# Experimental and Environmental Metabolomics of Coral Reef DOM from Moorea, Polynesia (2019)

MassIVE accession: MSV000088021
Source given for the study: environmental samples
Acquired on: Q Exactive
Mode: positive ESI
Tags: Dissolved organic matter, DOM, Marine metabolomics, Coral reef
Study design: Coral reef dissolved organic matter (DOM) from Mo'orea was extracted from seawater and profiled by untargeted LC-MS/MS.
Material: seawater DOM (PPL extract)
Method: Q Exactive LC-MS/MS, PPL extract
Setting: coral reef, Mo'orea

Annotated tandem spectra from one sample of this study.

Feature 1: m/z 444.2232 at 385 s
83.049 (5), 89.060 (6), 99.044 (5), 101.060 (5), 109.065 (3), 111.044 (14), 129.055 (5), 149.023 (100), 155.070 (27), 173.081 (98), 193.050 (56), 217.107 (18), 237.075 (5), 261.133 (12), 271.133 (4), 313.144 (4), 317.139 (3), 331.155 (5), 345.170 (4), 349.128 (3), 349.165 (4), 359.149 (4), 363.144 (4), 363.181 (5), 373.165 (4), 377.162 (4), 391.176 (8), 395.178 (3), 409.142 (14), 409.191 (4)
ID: C21H34NO9+; most likely C21H30O9 as [M+NH4]+. No structure assigned.
Peak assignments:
- 391.176 C21H27O7+ (loss of 2 H2O + NH3)
- 363.181 C20H27O6+ (loss of CH7NO3)
- 349.165 C19H25O6+ (loss of C2H9NO3)
- 345.170 C20H25O5+ (loss of CH9NO4)
- 331.155 C19H23O5+
- 261.133 C12H21O6+
- 237.075 C12H13O5+
- 217.107 C10H17O5+
- 193.050 C10H9O4+
- 173.081 C8H13O4+
- 155.070 C8H11O3+
- 149.023 C8H5O3+
- 129.055 C6H9O3+
- 111.044 C6H7O2+
- 101.060 C5H9O2+
- 99.044 C5H7O2+
- 89.060 C4H9O2+
- 83.049 C5H7O+

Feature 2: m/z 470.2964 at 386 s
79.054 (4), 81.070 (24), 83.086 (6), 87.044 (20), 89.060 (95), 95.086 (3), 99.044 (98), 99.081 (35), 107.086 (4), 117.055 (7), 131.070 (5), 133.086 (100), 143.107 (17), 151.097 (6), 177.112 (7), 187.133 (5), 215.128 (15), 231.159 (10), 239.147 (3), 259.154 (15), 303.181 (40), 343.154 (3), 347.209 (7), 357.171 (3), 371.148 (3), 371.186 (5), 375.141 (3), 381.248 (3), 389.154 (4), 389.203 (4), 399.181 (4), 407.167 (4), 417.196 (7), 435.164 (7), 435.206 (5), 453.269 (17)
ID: C21H44NO10+; most likely C21H40O10 as [M+NH4]+. No structure assigned.
Peak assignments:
- 453.269 C21H41O10+ (loss of NH3)
- 231.159 C12H23O4+
- 215.128 C11H19O4+
- 187.133 C10H19O3+
- 177.112 C8H17O4+
- 151.097 C6H15O4+
- 143.107 C8H15O2+
- 133.086 C6H13O3+
- 131.070 C6H11O3+
- 117.055 C5H9O3+
- 99.081 C6H11O+
- 99.044 C5H7O2+
- 89.060 C4H9O2+
- 87.044 C4H7O2+
- 83.086 C6H11+
- 81.070 C6H9+

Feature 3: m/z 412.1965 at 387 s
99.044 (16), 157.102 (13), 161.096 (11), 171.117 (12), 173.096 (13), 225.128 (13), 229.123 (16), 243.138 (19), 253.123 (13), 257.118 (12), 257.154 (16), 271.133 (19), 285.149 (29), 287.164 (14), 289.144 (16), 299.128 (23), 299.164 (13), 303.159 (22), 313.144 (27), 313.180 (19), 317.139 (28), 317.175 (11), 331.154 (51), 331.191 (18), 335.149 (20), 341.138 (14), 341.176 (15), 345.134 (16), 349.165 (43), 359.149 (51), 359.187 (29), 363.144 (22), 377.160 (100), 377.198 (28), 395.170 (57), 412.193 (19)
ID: C20H30NO8+; most likely C20H26O8 as [M+NH4]+. No structure assigned.
Peak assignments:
- 412.193 C20H30NO8+ precursor
- 395.170 C20H27O8+ (loss of NH3)
- 377.160 C20H25O7+ (loss of H2O + NH3)
- 363.144 C19H23O7+ (loss of CH7NO)
- 359.149 C20H23O6+ (loss of 2 H2O + NH3)
- 349.165 C19H25O6+ (loss of CH5NO2)
- 345.134 C19H21O6+ (loss of CH9NO2)
- 341.138 C20H21O5+ (loss of H9NO3)
- 335.149 C18H23O6+ (loss of C2H7NO2)
- 331.154 C19H23O5+ (loss of CH7NO3)
- 317.175 C19H25O4+ (loss of CH5NO4)
- 317.139 C18H21O5+ (loss of C2H9NO3)
- 313.144 C19H21O4+ (loss of CH9NO4)
- 303.159 C18H23O4+
- 299.164 C19H23O3+
- 299.128 C18H19O4+
- 289.144 C17H21O4+
- 287.164 C18H23O3+
- 285.149 C18H21O3+
- 271.133 C17H19O3+
- 257.154 C17H21O2+
- 253.123 C17H17O2+
- 243.138 C16H19O2+
- 229.123 C15H17O2+
- 225.128 C16H17O+
- 173.096 C12H13O+
- 171.117 C13H15+
- 161.096 C11H13O+
- 157.102 C12H13+
- 99.044 C5H7O2+

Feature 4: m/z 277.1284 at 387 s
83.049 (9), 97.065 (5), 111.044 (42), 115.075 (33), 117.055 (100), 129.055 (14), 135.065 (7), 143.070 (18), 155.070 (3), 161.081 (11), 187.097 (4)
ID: C12H21O7+; most likely C12H20O7 as [M+H]+. No structure assigned.
Peak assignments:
- 161.081 C7H13O4+
- 143.070 C7H11O3+
- 135.065 C5H11O4+
- 129.055 C6H9O3+
- 117.055 C5H9O3+
- 115.075 C6H11O2+
- 111.044 C6H7O2+
- 97.065 C6H9O+
- 83.049 C5H7O+

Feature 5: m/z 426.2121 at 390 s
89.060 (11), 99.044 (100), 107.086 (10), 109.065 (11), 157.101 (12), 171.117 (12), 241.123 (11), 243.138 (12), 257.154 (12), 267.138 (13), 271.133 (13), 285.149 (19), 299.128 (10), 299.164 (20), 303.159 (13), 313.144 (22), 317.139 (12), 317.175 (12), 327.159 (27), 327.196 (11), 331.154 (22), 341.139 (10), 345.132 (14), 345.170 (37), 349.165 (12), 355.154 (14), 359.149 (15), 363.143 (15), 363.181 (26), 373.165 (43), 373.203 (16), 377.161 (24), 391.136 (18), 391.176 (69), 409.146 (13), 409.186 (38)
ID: C21H32NO8+; most likely C21H28O8 as [M+NH4]+. No structure assigned.
Peak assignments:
- 409.186 C21H29O8+ (loss of NH3)
- 391.176 C21H27O7+ (loss of H2O + NH3)
- 373.165 C21H25O6+ (loss of 2 H2O + NH3)
- 363.181 C20H27O6+ (loss of CH5NO2)
- 363.143 C19H23O7+ (loss of C2H9NO)
- 359.149 C20H23O6+ (loss of CH9NO2)
- 355.154 C21H23O5+ (loss of H9NO3)
- 349.165 C19H25O6+ (loss of C2H7NO2)
- 345.170 C20H25O5+ (loss of CH7NO3)
- 345.132 C19H21O6+ (loss of C2H11NO2)
- 341.139 C20H21O5+ (loss of CH11NO3)
- 331.154 C19H23O5+ (loss of C2H9NO3)
- 327.159 C20H23O4+ (loss of CH9NO4)
- 317.175 C19H25O4+
- 317.139 C18H21O5+
- 313.144 C19H21O4+
- 303.159 C18H23O4+
- 299.164 C19H23O3+
- 299.128 C18H19O4+
- 285.149 C18H21O3+
- 267.138 C18H19O2+
- 257.154 C17H21O2+
- 243.138 C16H19O2+
- 171.117 C13H15+
- 157.101 C12H13+
- 109.065 C7H9O+
- 107.086 C8H11+
- 99.044 C5H7O2+
- 89.060 C4H9O2+

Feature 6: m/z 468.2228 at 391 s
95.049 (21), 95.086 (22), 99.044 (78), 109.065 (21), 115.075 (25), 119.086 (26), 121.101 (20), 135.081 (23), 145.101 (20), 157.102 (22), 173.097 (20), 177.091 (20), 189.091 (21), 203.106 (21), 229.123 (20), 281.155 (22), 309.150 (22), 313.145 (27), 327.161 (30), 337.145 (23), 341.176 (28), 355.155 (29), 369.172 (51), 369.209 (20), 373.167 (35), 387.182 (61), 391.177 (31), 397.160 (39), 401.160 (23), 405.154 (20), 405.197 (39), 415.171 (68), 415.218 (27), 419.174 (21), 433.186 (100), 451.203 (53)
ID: C23H34NO9+; most likely C23H30O9 as [M+NH4]+. No structure assigned.
Peak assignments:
- 433.186 C23H29O8+ (loss of H2O + NH3)
- 405.154 C21H25O8+ (loss of C2H9NO)
- 401.160 C22H25O7+ (loss of CH9NO2)
- 387.182 C22H27O6+ (loss of CH7NO3)
- 355.155 C21H23O5+
- 337.145 C21H21O4+
- 309.150 C20H21O3+
- 229.123 C15H17O2+
- 203.106 C13H15O2+
- 189.091 C12H13O2+
- 177.091 C11H13O2+
- 173.097 C12H13O+
- 157.102 C12H13+
- 145.101 C11H13+
- 135.081 C9H11O+
- 121.101 C9H13+
- 119.086 C9H11+
- 115.075 C6H11O2+
- 109.065 C7H9O+
- 99.044 C5H7O2+
- 95.086 C7H11+
- 95.049 C6H7O+

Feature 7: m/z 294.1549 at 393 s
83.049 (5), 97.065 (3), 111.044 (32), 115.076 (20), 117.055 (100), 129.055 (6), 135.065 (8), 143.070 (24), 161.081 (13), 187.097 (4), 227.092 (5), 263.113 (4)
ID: C12H24NO7+; most likely C12H20O7 as [M+NH4]+. No structure assigned.
Peak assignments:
- 227.092 C11H15O5+ (loss of CH9NO2)
- 187.097 C9H15O4+
- 161.081 C7H13O4+
- 143.070 C7H11O3+
- 135.065 C5H11O4+
- 129.055 C6H9O3+
- 117.055 C5H9O3+
- 115.076 C6H11O2+
- 111.044 C6H7O2+
- 83.049 C5H7O+

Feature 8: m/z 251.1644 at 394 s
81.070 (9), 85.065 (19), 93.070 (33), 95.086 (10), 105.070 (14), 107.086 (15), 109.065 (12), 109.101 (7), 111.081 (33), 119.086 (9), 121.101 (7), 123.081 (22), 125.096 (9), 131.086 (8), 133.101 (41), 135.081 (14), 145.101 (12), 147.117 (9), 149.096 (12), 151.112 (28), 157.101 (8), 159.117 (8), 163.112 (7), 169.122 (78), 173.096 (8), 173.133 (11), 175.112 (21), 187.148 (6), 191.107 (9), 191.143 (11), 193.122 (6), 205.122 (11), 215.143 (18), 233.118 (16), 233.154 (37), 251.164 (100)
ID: Ion formula C15H23O3+; adduct and structure open.
Peak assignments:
- 251.164 C15H23O3+ precursor
- 233.154 C15H21O2+ (loss of H2O)
- 215.143 C15H19O+ (loss of 2 H2O)
- 205.122 C13H17O2+ (loss of C2H6O)
- 193.122 C12H17O2+ (loss of C3H6O)
- 191.143 C13H19O+ (loss of C2H4O2)
- 191.107 C12H15O2+ (loss of C3H8O)
- 187.148 C14H19+ (loss of CH2O2 + H2O)
- 175.112 C12H15O+ (loss of C3H8O2)
- 173.133 C13H17+ (loss of C2H6O3)
- 173.096 C12H13O+ (loss of C3H10O2)
- 169.122 C10H17O2+ (loss of C5H6O)
- 163.112 C11H15O+ (loss of C4H8O2)
- 159.117 C12H15+ (loss of C3H8O3)
- 157.101 C12H13+ (loss of C3H10O3)
- 151.112 C10H15O+
- 149.096 C10H13O+
- 147.117 C11H15+
- 145.101 C11H13+
- 135.081 C9H11O+
- 133.101 C10H13+
- 131.086 C10H11+
- 125.096 C8H13O+
- 123.081 C8H11O+
- 121.101 C9H13+
- 119.086 C9H11+
- 111.081 C7H11O+
- 109.101 C8H13+
- 109.065 C7H9O+
- 107.086 C8H11+
- 105.070 C8H9+
- 95.086 C7H11+
- 93.070 C7H9+
- 85.065 C5H9O+
- 81.070 C6H9+

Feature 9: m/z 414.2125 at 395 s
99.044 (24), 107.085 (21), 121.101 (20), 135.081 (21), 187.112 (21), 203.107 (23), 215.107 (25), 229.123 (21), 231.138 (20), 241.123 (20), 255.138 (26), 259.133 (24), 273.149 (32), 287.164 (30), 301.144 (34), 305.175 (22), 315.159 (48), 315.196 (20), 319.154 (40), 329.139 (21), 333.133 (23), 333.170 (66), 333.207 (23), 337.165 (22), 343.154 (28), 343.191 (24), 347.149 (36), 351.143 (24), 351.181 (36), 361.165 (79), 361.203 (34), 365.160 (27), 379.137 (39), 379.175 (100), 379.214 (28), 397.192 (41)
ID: C20H32NO8+; most likely C20H28O8 as [M+NH4]+. No structure assigned.
Peak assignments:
- 379.175 C20H27O7+ (loss of H2O + NH3)
- 365.160 C19H25O7+ (loss of CH7NO)
- 361.165 C20H25O6+ (loss of 2 H2O + NH3)
- 351.181 C19H27O6+ (loss of CH5NO2)
- 351.143 C18H23O7+ (loss of C2H9NO)
- 347.149 C19H23O6+ (loss of CH9NO2)
- 343.154 C20H23O5+ (loss of H9NO3)
- 337.165 C18H25O6+ (loss of C2H7NO2)
- 333.170 C19H25O5+ (loss of CH7NO3)
- 333.133 C18H21O6+ (loss of C2H11NO2)
- 329.139 C19H21O5+ (loss of CH11NO3)
- 319.154 C18H23O5+ (loss of C2H9NO3)
- 315.159 C19H23O4+ (loss of CH9NO4)
- 305.175 C18H25O4+
- 301.144 C18H21O4+
- 287.164 C18H23O3+
- 273.149 C17H21O3+
- 255.138 C17H19O2+
- 231.138 C15H19O2+
- 215.107 C14H15O2+
- 203.107 C13H15O2+
- 187.112 C13H15O+
- 135.081 C9H11O+
- 121.101 C9H13+
- 107.085 C8H11+
- 99.044 C5H7O2+

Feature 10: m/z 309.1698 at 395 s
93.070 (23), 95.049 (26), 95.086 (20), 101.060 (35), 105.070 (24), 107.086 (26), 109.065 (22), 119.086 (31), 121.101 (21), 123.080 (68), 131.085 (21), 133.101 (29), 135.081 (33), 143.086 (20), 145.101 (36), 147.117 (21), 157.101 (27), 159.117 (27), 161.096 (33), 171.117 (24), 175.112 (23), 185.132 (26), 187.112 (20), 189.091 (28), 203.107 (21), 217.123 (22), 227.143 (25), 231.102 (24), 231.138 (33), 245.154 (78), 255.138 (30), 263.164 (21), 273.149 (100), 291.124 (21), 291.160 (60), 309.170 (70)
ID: C17H25O5+; most likely C17H24O5 as [M+H]+. No structure assigned.
Peak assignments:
- 309.170 C17H25O5+ precursor
- 291.160 C17H23O4+ (loss of H2O)
- 273.149 C17H21O3+ (loss of 2 H2O)
- 263.164 C16H23O3+ (loss of CH2O2)
- 255.138 C17H19O2+ (loss of 3 H2O)
- 245.154 C16H21O2+ (loss of CH2O2 + H2O)
- 231.138 C15H19O2+ (loss of C2H6O3)
- 231.102 C14H15O3+ (loss of C3H10O2)
- 227.143 C16H19O+ (loss of CH6O4)
- 217.123 C14H17O2+ (loss of C3H8O3)
- 203.107 C13H15O2+
- 189.091 C12H13O2+
- 187.112 C13H15O+
- 185.132 C14H17+
- 175.112 C12H15O+
- 171.117 C13H15+
- 161.096 C11H13O+
- 159.117 C12H15+
- 157.101 C12H13+
- 147.117 C11H15+
- 145.101 C11H13+
- 143.086 C11H11+
- 135.081 C9H11O+
- 133.101 C10H13+
- 131.085 C10H11+
- 123.080 C8H11O+
- 121.101 C9H13+
- 119.086 C9H11+
- 109.065 C7H9O+
- 107.086 C8H11+
- 105.070 C8H9+
- 101.060 C5H9O2+
- 95.086 C7H11+
- 95.049 C6H7O+
- 93.070 C7H9+

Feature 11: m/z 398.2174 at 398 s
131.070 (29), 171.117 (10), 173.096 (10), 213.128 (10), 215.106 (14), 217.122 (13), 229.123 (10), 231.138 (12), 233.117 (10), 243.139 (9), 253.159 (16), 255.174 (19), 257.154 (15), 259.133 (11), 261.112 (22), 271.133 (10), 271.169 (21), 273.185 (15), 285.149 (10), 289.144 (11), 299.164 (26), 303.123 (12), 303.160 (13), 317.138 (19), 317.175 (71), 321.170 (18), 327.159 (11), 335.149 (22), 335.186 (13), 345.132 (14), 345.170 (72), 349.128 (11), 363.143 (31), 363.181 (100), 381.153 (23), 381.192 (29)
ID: C20H32NO7+; most likely C20H28O7 as [M+NH4]+. No structure assigned.
Peak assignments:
- 381.192 C20H29O7+ (loss of NH3)
- 363.181 C20H27O6+ (loss of H2O + NH3)
- 345.170 C20H25O5+ (loss of 2 H2O + NH3)
- 335.186 C19H27O5+ (loss of CH5NO2)
- 335.149 C18H23O6+ (loss of C2H9NO)
- 327.159 C20H23O4+ (loss of H9NO3)
- 321.170 C18H25O5+ (loss of C2H7NO2)
- 317.175 C19H25O4+ (loss of CH7NO3)
- 317.138 C18H21O5+ (loss of C2H11NO2)
- 303.160 C18H23O4+ (loss of C2H9NO3)
- 303.123 C17H19O5+ (loss of C3H13NO2)
- 299.164 C19H23O3+ (loss of CH9NO4)
- 289.144 C17H21O4+
- 285.149 C18H21O3+
- 273.185 C18H25O2+
- 271.169 C18H23O2+
- 271.133 C17H19O3+
- 257.154 C17H21O2+
- 255.174 C18H23O+
- 253.159 C18H21O+
- 233.117 C14H17O3+
- 231.138 C15H19O2+
- 217.122 C14H17O2+
- 215.106 C14H15O2+
- 213.128 C15H17O+
- 173.096 C12H13O+
- 171.117 C13H15+
- 131.070 C6H11O3+

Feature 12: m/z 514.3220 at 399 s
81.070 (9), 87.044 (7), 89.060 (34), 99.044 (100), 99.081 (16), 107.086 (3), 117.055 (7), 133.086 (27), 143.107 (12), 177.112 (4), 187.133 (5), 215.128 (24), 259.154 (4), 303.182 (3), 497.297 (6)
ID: C23H48NO11+; most likely C23H44O11 as [M+NH4]+. No structure assigned.
Peak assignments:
- 497.297 C23H45O11+ (loss of NH3)
- 259.154 C13H23O5+
- 215.128 C11H19O4+
- 187.133 C10H19O3+
- 143.107 C8H15O2+
- 133.086 C6H13O3+
- 117.055 C5H9O3+
- 99.081 C6H11O+
- 99.044 C5H7O2+
- 89.060 C4H9O2+
- 87.044 C4H7O2+
- 81.070 C6H9+

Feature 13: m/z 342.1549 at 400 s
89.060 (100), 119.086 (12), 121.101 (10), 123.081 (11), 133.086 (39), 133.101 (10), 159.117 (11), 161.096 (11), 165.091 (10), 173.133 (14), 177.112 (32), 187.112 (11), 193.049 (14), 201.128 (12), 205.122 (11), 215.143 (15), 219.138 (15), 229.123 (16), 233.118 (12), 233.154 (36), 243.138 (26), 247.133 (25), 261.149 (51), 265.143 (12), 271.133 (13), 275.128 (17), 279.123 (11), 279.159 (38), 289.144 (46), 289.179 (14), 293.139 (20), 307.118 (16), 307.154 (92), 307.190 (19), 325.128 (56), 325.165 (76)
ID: C16H24NO7+; most likely C16H20O7 as [M+NH4]+. No structure assigned.
Peak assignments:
- 325.128 C16H21O7+ (loss of NH3)
- 307.118 C16H19O6+ (loss of H2O + NH3)
- 279.123 C15H19O5+ (loss of CH5NO2)
- 265.143 C15H21O4+ (loss of CH3NO3)
- 247.133 C15H19O3+ (loss of CH5NO4)
- 233.154 C15H21O2+
- 233.118 C14H17O3+
- 229.123 C15H17O2+
- 219.138 C14H19O2+
- 215.143 C15H19O+
- 205.122 C13H17O2+
- 201.128 C14H17O+
- 193.049 C10H9O4+
- 187.112 C13H15O+
- 177.112 C8H17O4+
- 173.133 C13H17+
- 165.091 C10H13O2+
- 161.096 C11H13O+
- 159.117 C12H15+
- 133.101 C10H13+
- 133.086 C6H13O3+
- 123.081 C8H11O+
- 121.101 C9H13+
- 119.086 C9H11+
- 89.060 C4H9O2+

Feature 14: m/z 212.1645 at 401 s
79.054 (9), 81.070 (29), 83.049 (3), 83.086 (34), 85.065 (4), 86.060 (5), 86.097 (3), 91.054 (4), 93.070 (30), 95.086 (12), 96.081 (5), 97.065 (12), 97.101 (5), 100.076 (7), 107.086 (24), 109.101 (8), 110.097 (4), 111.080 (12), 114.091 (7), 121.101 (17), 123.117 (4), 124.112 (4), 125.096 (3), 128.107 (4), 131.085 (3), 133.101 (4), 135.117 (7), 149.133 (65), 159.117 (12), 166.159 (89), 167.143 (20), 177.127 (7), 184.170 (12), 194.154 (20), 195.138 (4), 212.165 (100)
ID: Ion formula C12H22NO2+; adduct and structure open.
Peak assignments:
- 212.165 C12H22NO2+ precursor
- 195.138 C12H19O2+ (loss of NH3)
- 194.154 C12H20NO+ (loss of H2O)
- 184.170 C11H22NO+ (loss of CO)
- 177.127 C12H17O+ (loss of H2O + NH3)
- 167.143 C11H19O+ (loss of CH3NO)
- 166.159 C11H20N+ (loss of CH2O2)
- 159.117 C12H15+ (loss of 2 H2O + NH3)
- 149.133 C11H17+ (loss of CH5NO2)
- 135.117 C10H15+ (loss of C2H7NO2)
- 128.107 C7H14NO+ (loss of C5H8O)
- 124.112 C8H14N+ (loss of C4H8O2)
- 123.117 C9H15+ (loss of C3H7NO2)
- 121.101 C9H13+ (loss of C3H9NO2)
- 114.091 C6H12NO+ (loss of C6H10O)
- 111.080 C7H11O+
- 110.097 C7H12N+
- 109.101 C8H13+
- 107.086 C8H11+
- 100.076 C5H10NO+
- 97.101 C7H13+
- 97.065 C6H9O+
- 96.081 C6H10N+
- 95.086 C7H11+
- 93.070 C7H9+
- 91.054 C7H7+
- 86.060 C4H8NO+
- 85.065 C5H9O+
- 83.086 C6H11+
- 81.070 C6H9+
- 79.054 C6H7+

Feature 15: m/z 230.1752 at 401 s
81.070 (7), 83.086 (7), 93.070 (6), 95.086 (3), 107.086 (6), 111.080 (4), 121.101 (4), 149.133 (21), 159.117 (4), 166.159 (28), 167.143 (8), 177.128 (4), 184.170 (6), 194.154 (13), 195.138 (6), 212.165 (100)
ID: C12H24NO3+; most likely C12H23NO3 as [M+H]+. No structure assigned. Class: Fatty Acyls.
Candidates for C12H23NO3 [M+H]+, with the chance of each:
- 12-amino-12-oxododecanoic acid, NC(=O)CCCCCCCCCCC(=O)O (in silico), p=0.21
- other, p=0.79
Peak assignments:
- 212.165 C12H22NO2+ (loss of H2O)
- 195.138 C12H19O2+ (loss of H2O + NH3)
- 194.154 C12H20NO+ (loss of 2 H2O)
- 184.170 C11H22NO+ (loss of CH2O2)
- 177.128 C12H17O+ (loss of 2 H2O + NH3)
- 167.143 C11H19O+ (loss of CH5NO2)
- 166.159 C11H20N+ (loss of CH2O2 + H2O)
- 159.117 C12H15+ (loss of H9NO3)
- 149.133 C11H17+ (loss of CH7NO3)
- 107.086 C8H11+
- 93.070 C7H9+
- 83.086 C6H11+
- 81.070 C6H9+

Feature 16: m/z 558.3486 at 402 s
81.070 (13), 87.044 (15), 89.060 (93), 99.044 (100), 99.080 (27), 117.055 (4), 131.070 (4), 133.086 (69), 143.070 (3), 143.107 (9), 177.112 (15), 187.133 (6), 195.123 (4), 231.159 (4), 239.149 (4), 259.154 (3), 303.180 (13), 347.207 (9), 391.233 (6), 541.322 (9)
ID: C25H52NO12+; most likely C25H48O12 as [M+NH4]+. No structure assigned.
Peak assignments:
- 541.322 C25H49O12+ (loss of NH3)
- 303.180 C15H27O6+
- 231.159 C12H23O4+
- 187.133 C10H19O3+
- 177.112 C8H17O4+
- 143.107 C8H15O2+
- 133.086 C6H13O3+
- 131.070 C6H11O3+
- 117.055 C5H9O3+
- 99.080 C6H11O+
- 99.044 C5H7O2+
- 89.060 C4H9O2+
- 87.044 C4H7O2+
- 81.070 C6H9+

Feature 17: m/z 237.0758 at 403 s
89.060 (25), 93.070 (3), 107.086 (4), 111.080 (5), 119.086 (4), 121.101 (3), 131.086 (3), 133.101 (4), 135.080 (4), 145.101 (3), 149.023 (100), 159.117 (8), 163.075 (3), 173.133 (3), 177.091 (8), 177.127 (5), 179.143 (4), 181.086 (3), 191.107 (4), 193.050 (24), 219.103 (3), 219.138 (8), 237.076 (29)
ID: Ion formula C12H13O5+; adduct and structure open.
Peak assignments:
- 237.076 C12H13O5+ precursor
- 193.050 C10H9O4+ (loss of C2H4O)
- 149.023 C8H5O3+ (loss of C4H8O2)
- 107.086 C8H11+
- 89.060 C4H9O2+

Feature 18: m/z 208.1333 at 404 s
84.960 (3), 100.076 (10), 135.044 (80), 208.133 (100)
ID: Ion formula C12H18NO2+; adduct and structure open. Class: Benzene and substituted derivatives.
Peak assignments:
- 208.133 C12H18NO2+ precursor
- 135.044 C8H7O2+ (loss of C4H11N)
- 100.076 C5H10NO+
